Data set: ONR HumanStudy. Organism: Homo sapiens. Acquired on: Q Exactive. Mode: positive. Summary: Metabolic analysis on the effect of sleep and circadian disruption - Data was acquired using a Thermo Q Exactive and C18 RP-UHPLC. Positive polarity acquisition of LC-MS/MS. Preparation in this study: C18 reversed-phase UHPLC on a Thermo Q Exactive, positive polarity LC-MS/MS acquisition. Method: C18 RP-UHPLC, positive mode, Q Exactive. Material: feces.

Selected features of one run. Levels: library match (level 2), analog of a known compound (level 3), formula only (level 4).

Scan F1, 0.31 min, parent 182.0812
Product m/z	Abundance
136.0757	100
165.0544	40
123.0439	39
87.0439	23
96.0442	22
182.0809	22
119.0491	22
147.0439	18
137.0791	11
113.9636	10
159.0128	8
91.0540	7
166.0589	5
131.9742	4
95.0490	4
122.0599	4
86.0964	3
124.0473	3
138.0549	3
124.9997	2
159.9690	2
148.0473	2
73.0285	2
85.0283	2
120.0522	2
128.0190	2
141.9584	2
The precursor loses H3N (ammonia) to 165.0544, CH2O2 (formic acid (or H2O + CO)) to 136.0757. Characteristic ions: 136.0757 tyrosine immonium. Tentative: Tyrosine (C9H11NO3, [M+H]+), NC(Cc1ccc(O)cc1)C(=O)O, or a close isomer.

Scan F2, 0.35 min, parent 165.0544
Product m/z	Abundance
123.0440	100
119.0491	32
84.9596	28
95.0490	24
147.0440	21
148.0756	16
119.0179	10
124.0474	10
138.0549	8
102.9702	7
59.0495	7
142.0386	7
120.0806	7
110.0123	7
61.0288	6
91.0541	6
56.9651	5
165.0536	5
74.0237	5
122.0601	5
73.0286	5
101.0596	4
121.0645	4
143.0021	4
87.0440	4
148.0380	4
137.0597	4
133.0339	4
Peaks explained: 147.0440 C9H7O2+, 123.0440 C7H7O2+, 119.0491 C8H7O+, 95.0490 C6H7O+. Composition C9H9O3+; not identified further.

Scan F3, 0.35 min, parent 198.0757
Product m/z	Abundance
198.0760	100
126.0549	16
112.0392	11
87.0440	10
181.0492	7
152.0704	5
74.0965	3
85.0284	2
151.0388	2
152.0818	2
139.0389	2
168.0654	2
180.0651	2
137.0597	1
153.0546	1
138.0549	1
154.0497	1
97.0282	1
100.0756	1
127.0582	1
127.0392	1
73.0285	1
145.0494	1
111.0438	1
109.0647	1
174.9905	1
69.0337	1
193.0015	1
Composition C9H12NO4+; not identified further.

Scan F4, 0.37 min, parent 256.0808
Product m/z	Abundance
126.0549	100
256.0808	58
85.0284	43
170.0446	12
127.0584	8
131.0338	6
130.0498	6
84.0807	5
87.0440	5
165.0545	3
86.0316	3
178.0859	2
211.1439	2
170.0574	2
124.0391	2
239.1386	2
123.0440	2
Fragment formulas: 126.0549 C6H8NO2+, 85.0284 C4H5O2+. Composition C11H14NO6+; not identified further. Likely class: Carboxylic acids and derivatives.

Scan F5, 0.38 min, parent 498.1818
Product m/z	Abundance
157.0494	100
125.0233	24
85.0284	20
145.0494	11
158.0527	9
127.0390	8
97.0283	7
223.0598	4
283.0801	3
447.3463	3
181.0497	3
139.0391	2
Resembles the [M+NH4]+ spectrum of Orcinol gentiobioside (Cc1cc(O)cc(OC2OC(COC3OC(CO)C(O)C(O)C3O)C(O)C(O)C2O)c1, m/z 466.1919); the precursor differs by +O2. That gives C19H28O14 ([M+NH4]+). Likely change: two more oxygens. Treat the relationship as a lead only.
